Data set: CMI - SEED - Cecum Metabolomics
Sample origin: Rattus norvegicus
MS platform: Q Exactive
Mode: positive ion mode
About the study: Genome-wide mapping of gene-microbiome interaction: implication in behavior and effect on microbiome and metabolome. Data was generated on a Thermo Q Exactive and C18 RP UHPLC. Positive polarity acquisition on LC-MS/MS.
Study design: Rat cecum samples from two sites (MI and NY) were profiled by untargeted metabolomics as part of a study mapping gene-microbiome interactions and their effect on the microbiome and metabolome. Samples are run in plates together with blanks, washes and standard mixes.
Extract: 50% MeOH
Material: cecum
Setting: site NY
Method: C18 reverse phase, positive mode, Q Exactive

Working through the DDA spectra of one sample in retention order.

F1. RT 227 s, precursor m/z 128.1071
128.1070:999[C7H14NO+ precursor] 70.0655:309[C4H8N+ (loss of C3H6O)] 69.0702:98[C5H9+ (loss of C2H5NO)] 55.9349:92 86.9558:36 86.9636:29 55.0550:26[C4H7+ (loss of C3H7NO)] 88.9684:21 57.9527:15
What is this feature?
Ion formula C7H14NO+; adduct and structure open.

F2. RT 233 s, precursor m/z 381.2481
59.0497:999[C3H7O+] 131.0703:794[C6H11O3+] 364.2597:117 103.0754:83[C5H11O2+] 117.0911:63[C6H13O2+] 144.8719:62 133.0017:59
Best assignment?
Ion C18H37O8+, likely [M+H]+ of C18H36O8; structure open. Likely class: Organooxygen compounds.
Chance of each structure for C18H36O8 [M+H]+: 0.18 CC(O)COC(C)COC(C)COC(C)COC(C)COC(C)C(=O)O (in silico) | 0.05 CC(O)COC(C)COC(C)COC(C)C(=O)OC(C)COC(C)CO | 0.03 CC(O)COC(C)COC(C)COC(C)COC(C)COCCC(=O)O | 0.74 other

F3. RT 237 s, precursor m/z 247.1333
229.1225:999[C15H17O2+ (loss of H2O)] 187.1120:788[C13H15O+ (loss of C2H4O2)] 201.1275:663[C14H17O+ (loss of CH2O2)] 247.1332:571[C15H19O3+ precursor] 99.0442:411[C5H7O2+] 145.0649:314[C10H9O+] 185.0964:283[C13H13O+ (loss of C2H6O2)] 159.1168:229[C12H15+ (loss of C3H4O3)] 119.0857:211[C9H11+] 211.1120:200[C15H15O+ (loss of 2 H2O)] 159.0808:187[C11H11O+ (loss of C4H8O2)] 133.0646:186[C9H9O+] 101.0596:177[C5H9O2+] 105.0700:166[C8H9+] 169.1015:96[C13H13+ (loss of C2H6O3)] 172.0886:94 183.1167:93[C14H15+ (loss of CH2O2 + H2O)] 127.0756:70[C7H11O2+] 149.0602:66[C9H9O2+ (loss of C6H10O)] 173.1325:65[C13H17+ (loss of C2H2O3)] 121.0650:57[C8H9O+] 129.0550:53[C6H9O3+]
Best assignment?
Ion formula C15H19O3+; adduct and structure open.

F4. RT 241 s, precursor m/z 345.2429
85.0650:999[C5H9O+] 327.2317:643[C22H31O2+ (loss of H2O)] 253.1968:467 345.2426:295[C22H33O3+ precursor] 121.1013:254[C9H13+] 159.1170:244[C12H15+] 147.1168:128[C11H15+] 107.0858:126[C8H11+] 271.2061:119[C19H27O+ (loss of C3H6O2)] 145.1016:106[C11H13+] 299.2397:94 251.1784:89 309.2222:81[C22H29O+ (loss of 2 H2O)] 254.2017:81 161.1322:76[C12H17+] 173.1327:73[C13H17+] 133.1007:68[C10H13+] 253.2203:60 119.0858:60[C9H11+] 72.0487:49
Identity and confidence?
Ion formula C22H33O3+; adduct and structure open. Likely class: Steroids and steroid derivatives.
Chance of each structure for C22H32O3 [M+H]+: 0.19 CC1C(=O)OC2CC3C4CCC5CC(=O)CCC5(C)C4CCC3(C)C21 | 0.09 CC1C(=O)OC2CC3C4CCC5CC6OC6CC5(C)C4CCC3(C)C21 | 0.72 other

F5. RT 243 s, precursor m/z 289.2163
289.2159:999[C19H29O2+ precursor] 97.0649:652[C6H9O+] 90.9767:168 85.0649:96[C5H9O+] 95.0855:73[C7H11+] 147.1166:70[C11H15+] 145.1014:69[C11H13+] 229.1951:67[C17H25+ (loss of C2H4O2)] 107.0854:40[C8H11+] 161.1325:40[C12H17+] 159.1168:38[C12H15+] 271.2044:37 71.0495:36[C4H7O+] 133.1011:35[C10H13+] 187.1479:35[C14H19+] 87.0444:35[C4H7O2+] 253.1949:34[C19H25+ (loss of 2 H2O)] 135.1171:33[C10H15+] 93.0699:29[C7H9+] 205.1585:26 121.1013:26 157.1020:26
Which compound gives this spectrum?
Ion formula C19H29O2+; adduct and structure open. Likely class: Steroids and steroid derivatives.

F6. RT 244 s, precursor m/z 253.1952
253.1955:999[C19H25+ precursor] 197.1326:219[C15H17+ (loss of C4H8)] 211.1481:206[C16H19+ (loss of C3H6)] 155.0860:190[C12H11+ (loss of C7H14)] 141.0697:153[C11H9+] 183.1171:79[C14H15+ (loss of C5H10)] 137.0597:72 225.1649:60 169.1009:50[C13H13+ (loss of C6H12)] 145.1010:42[C11H13+] 157.1007:38[C12H13+ (loss of C7H12)] 81.0698:37[C6H9+] 182.9162:35 171.1168:34[C13H15+ (loss of C6H10)] 97.0390:30 50.0101:28
Annotation?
Ion formula C19H25+; adduct and structure open.

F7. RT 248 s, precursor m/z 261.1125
261.1122:999[C15H17O4+ precursor] 165.0548:137[C9H9O3+ (loss of C6H8O)] 243.1018:105[C15H15O3+ (loss of H2O)] 119.0493:68[C8H7O+] 91.0544:45[C7H7+] 201.1282:39 159.1177:37[C12H15+] 147.0440:35[C9H7O2+] 255.1656:34 160.9323:32
Annotation?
Ion formula C15H17O4+; adduct and structure open.

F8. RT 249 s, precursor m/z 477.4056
477.4058:999[C29H53N2O3+ precursor] 86.0966:891[C5H12N+] 459.3952:462[C29H51N2O2+ (loss of H2O)] 441.3858:349 103.1234:182[C5H15N2+] 161.1330:53[C12H17+] 84.0811:52[C5H10N+] 220.8766:50 228.0769:49 182.1080:45 283.7210:45
What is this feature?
Ion C29H53N2O3+, likely [M+H]+ of C29H52N2O3; structure open.
Chance of each structure for C29H52N2O3 [M+H]+: 0.10 CC(CCC(=O)NCCCCCN)C1CCC2C3CC(O)C4CC(O)CCC4(C)C3CCC12C (in silico) | 0.05 CC(CCC(=O)NCCCN(C)C)C1CCC2C3CCC4CC(O)CCC4(C)C3CC(O)C12C | 0.85 other

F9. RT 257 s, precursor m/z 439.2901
131.0704:999[C6H11O3+] 59.0497:975[C3H7O+] 103.0755:175[C5H11O2+] 117.0910:64[C6H13O2+] 352.0428:45 161.9598:37 82.0924:34 58.9485:33 76.0109:32 74.0593:32 76.0054:31
What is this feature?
Ion C21H43O9+, likely [M+H]+ of C21H42O9; structure open. Likely class: Organooxygen compounds.
Chance of each structure for C21H42O9 [M+H]+: 0.17 CC(O)COC(C)COC(C)COC(C)COC(C)COC(C)COC(C)C(=O)O (in silico) | 0.08 CC(O)COC(C)COC(C)COC(C)COC(C)COC(C)COCCC(=O)O | 0.75 other

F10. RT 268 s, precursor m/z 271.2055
271.2054:999[C19H27O+ precursor] 253.1948:252[C19H25+ (loss of H2O)] 201.1638:171[C15H21+ (loss of C4H6O)] 147.1164:57[C11H15+] 108.8941:51 159.1174:46[C12H15+] 106.9231:45 149.1329:40[C11H17+] 95.0855:40[C7H11+] 108.1445:36
What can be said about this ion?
Ion formula C19H27O+; adduct and structure open. Likely class: Steroids and steroid derivatives.

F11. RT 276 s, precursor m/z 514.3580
131.0703:999[C6H11O3+] 59.0496:959[C3H7O+] 103.0752:140[C5H11O2+] 117.0905:111[C6H13O2+] 137.9375:26 57.0342:23
Which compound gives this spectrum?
Ion C24H52NO10+, likely [M+NH4]+ of C24H48O10; structure open.
Chance of each structure for C24H48O10 [M+NH4]+: 0.16 CC(O)COC(C)COC(C)COC(C)COC(C)COC(C)COC(C)COC(C)C(=O)O (in silico) | 0.08 CC(O)COC(C)COC(C)COC(C)C(=O)OC(C)COC(C)COC(C)COC(C)CO | 0.04 CC(O)COC(C)COC(C)COC(C)COC(C)COC(C)COC(C)COCCC(=O)O | 0.72 other

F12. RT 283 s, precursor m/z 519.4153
145.1335:999[C7H17N2O+] 483.3953:285[C31H51N2O2+ (loss of 2 H2O)] 128.1069:212[C7H14NO+] 86.0966:189[C5H12N+] 501.4053:99[C31H53N2O3+ (loss of H2O)] 90.0408:49 307.1859:47
Annotation?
Ion C31H55N2O4+, likely [M+H]+ of C31H54N2O4; structure open. Likely class: Steroids and steroid derivatives.
Chance of each structure for C31H54N2O4 [M+H]+: 0.20 CC(=O)NCCCCCNC(=O)CCC(C)C1CCC2C3CCC4CC(O)CCC4(C)C3CC(O)C12C (in silico) | 0.04 CC(=O)NCCCCCNC(=O)CCC(C)C1CCC2C3CC(O)C4CC(O)CCC4(C)C3CCC12C (in silico) | 0.76 other

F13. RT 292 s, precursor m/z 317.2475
317.2473:999[C21H33O2+ precursor] 149.1326:752[C11H17+] 95.0856:711[C7H11+] 107.0856:525[C8H11+] 257.2265:427 163.1482:384[C12H19+] 135.1168:380[C10H15+] 121.1012:376[C9H13+] 81.0701:357[C6H9+] 109.1013:340[C8H13+] 147.1169:309[C11H15+] 177.1639:308[C13H21+] 161.1326:290[C12H17+] 189.1638:276[C14H21+] 133.1011:271[C10H13+] 93.0699:265[C7H9+] 175.1481:212[C13H19+] 119.0855:197[C9H11+] 123.1170:190[C9H15+] 207.1383:180[C13H19O2+] 153.0910:159[C9H13O2+] 221.1542:153
What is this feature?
Level 3: related to the [M+H-H2O]+ ion of Lithocholic acid, CC(CCC(=O)O)C1CCC2C3CCC4CC(O)CCC4(C)C3CCC12C, with -C3H6 (-42.0470 Da). Ion formula C21H33O2+. The scaffold is a hypothesis.

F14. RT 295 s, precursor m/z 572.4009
59.0496:999[C3H7O+] 131.0703:980[C6H11O3+] 117.0912:146[C6H13O2+] 103.0754:140[C5H11O2+] 189.1123:35 455.5400:33 152.9901:32 168.0276:30 287.3412:30
Which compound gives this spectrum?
Ion C27H58NO11+, likely [M+NH4]+ of C27H54O11; structure open.
Chance of each structure for C27H54O11 [M+NH4]+: 0.10 CC(O)COC(C)COC(C)COC(C)COC(C)COC(C)COC(C)COC(C)COC(C)C(=O)O (in silico) | 0.08 CC(O)COC(C)COC(C)COC(C)C(=O)OC(C)COC(C)COC(C)COC(C)COC(C)CO | 0.07 CC(O)COC(C)COC(C)COC(C)COC(C)COC(C)COC(C)COC(C)COCCC(=O)O | 0.75 other

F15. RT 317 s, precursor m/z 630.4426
131.0702:999[C6H11O3+] 59.0496:871[C3H7O+] 103.0752:155[C5H11O2+] 197.1927:47 150.1549:44 231.7456:41 215.2003:38 154.1662:36
Which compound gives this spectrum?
Ion C30H64NO12+, likely [M+NH4]+ of C30H60O12; structure open.
Chance of each structure for C30H60O12 [M+NH4]+: 0.11 CC(O)COC(C)COC(C)COC(C)COC(C)COC(C)COC(C)COC(C)COC(C)COC(C)C(=O)O (in silico) | 0.04 CC(O)COC(C)COC(C)COC(C)COC(C)COC(C)COC(C)COC(C)COC(C)COCCC(=O)O | 0.85 other

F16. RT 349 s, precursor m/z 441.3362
233.1536:999[C15H21O2+] 187.1480:588[C14H19+] 95.0855:300[C7H11+] 189.1635:248[C14H21+] 119.0856:246[C9H11+] 121.1011:234[C9H13+] 201.1635:216[C15H21+] 147.1165:210[C11H15+] 177.1640:207[C13H21+] 109.1011:185[C8H13+] 107.0854:115[C8H11+] 175.1485:106[C13H19+] 441.3354:103[C29H45O3+ precursor] 133.1011:100[C10H13+] 173.1324:99[C13H17+] 135.1163:98[C10H15+] 395.3322:97[C28H43O+ (loss of CH2O2)] 159.1166:97[C12H15+] 145.1013:96[C11H13+] 423.3271:94[C29H43O2+ (loss of H2O)] 161.1324:79[C12H17+] 247.1687:79[C16H23O2+]
What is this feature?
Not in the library, but it fragments like 3-Hydroxy-11-ursen-28,13-olide (CC1CCC23CCC4(C)C5(C)CCC6C(C)(C)C(O)CCC6(C)C5C=CC4(OC2=O)C3C1C) offset by -14.0157 = -CH2. So [M+H]+ of C29H44O3. The link is tentative.

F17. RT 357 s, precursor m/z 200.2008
200.2008:999[C12H26NO+ precursor] 74.0966:329[C4H12N+] 88.0759:252[C4H10NO+] 117.9596:99 100.0758:99[C5H10NO+] 102.0916:89[C5H12NO+ (loss of C7H14)] 57.0703:81[C4H9+] 64.9778:54 83.0856:51[C6H11+] 64.0971:35
Annotation?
Ion C12H26NO+, likely [M+H]+ of C12H25NO; structure open. Likely class: Fatty Acyls.
Chance of each structure for C12H25NO [M+H]+: 0.09 N,N-diethyloctanamide, CCCCCCCC(=O)N(CC)CC | 0.07 Dodecanamide, CCCCCCCCCCCC(N)=O | 0.84 other

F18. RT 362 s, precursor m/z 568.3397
184.0735:999[C5H15NO4P+] 104.1070:855[C5H14NO+] 86.0966:213[C5H12N+] 60.0812:58[C3H10N+] 125.0000:52[C2H6O4P+] 439.2257:37 71.0545:28
Best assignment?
Level 3: LPC 22:6 | C30H50NO7P | [M+H]+.

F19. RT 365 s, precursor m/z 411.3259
149.0961:999[C10H13O+] 109.1012:393[C8H13+] 107.0855:301[C8H11+] 95.0859:266[C7H11+] 175.1482:233[C13H19+] 411.3255:141[C28H43O2+ precursor] 119.0856:134[C9H11+] 133.1017:130[C10H13+] 121.1014:127[C9H13+] 55.0548:125[C4H7+] 217.1584:112[C15H21O+] 93.0700:105[C7H9+] 213.1642:95[C16H21+] 393.3130:92 229.1939:82 105.0701:81[C8H9+] 201.1644:73[C15H21+] 135.1161:70[C10H15+] 81.0700:68[C6H9+] 145.1022:67[C11H13+] 147.1174:67[C11H15+] 193.1575:61
Annotation?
Ion formula C28H43O2+; adduct and structure open.

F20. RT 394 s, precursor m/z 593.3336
301.1543:999[C17H21N2O3+] 180.1018:754[C10H14NO2+] 302.1588:141 437.8733:36 490.8914:31 591.4265:29 541.4875:28 444.4492:27 59.0496:26
Best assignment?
Ion C33H45N4O6+, likely [M+H]+ of C33H44N4O6; structure open. Likely class: Tetrapyrroles and derivatives.
Chance of each structure for C33H44N4O6 [M+H]+: 0.30 Urobilinogen, CCC1=C(C)C(Cc2[nH]c(Cc3[nH]c(CC4NC(=O)C(C)=C4CC)c(C)c3CCC(=O)O)c(CCC(=O)O)c2C)NC1=O | 0.70 other

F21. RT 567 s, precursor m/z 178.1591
178.1591:999[C12H20N+ precursor] 134.0962:54[C9H12N+ (loss of C3H8)] 155.9749:28
What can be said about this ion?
Ion C12H20N+, likely [M+H]+ of C12H19N; structure open.

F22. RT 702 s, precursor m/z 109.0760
109.0761:999[C6H9N2+ precursor] 68.0499:51[C4H6N+ (loss of C2H3N)] 69.0451:33[C3H5N2+ (loss of C3H4)] 93.0447:10[C5H5N2+ (loss of CH4)] 67.0546:9[C5H7+ (loss of CH2N2)] 78.0163:8 83.0605:8[C4H7N2+ (loss of C2H2)] 82.0695:7
Best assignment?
Ion formula C6H9N2+; adduct and structure open.

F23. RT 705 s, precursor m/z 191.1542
148.1120:999[C10H14N+ (loss of C2H5N)] 191.1539:985[C12H19N2+ precursor] 174.1274:105[C12H16N+ (loss of NH3)] 149.1162:28 109.0393:23 99.9758:21
What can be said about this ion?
Ion C12H19N2+, likely [M+H]+ of C12H18N2; structure open.

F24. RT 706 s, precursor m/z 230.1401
230.1405:999[C12H16N5+ precursor] 148.0871:239[C8H10N3+ (loss of C4H6N2)] 189.1141:101[C10H13N4+ (loss of C2H3N)] 124.0868:55[C6H10N3+] 107.0601:31[C6H7N2+] 213.1142:28[C12H13N4+ (loss of NH3)]
Which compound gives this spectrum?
Ion formula C12H16N5+; adduct and structure open. Likely class: Diazines.

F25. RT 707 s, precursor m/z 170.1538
128.1433:999[C8H18N+ (loss of C2H2O)] 170.1538:544[C10H20NO+ precursor] 69.0702:371[C5H9+] 60.0448:198[C2H6NO+] 111.1169:138[C8H15+ (loss of C2H5NO)] 128.9507:113 89.0709:108 146.9615:92 72.0447:59[C3H6NO+ (loss of C7H14)] 93.0576:58 129.1467:51 92.0497:50 55.0547:28 88.9686:26 72.9374:23 62.9821:22 83.0857:21
Annotation?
Ion formula C10H20NO+; adduct and structure open.
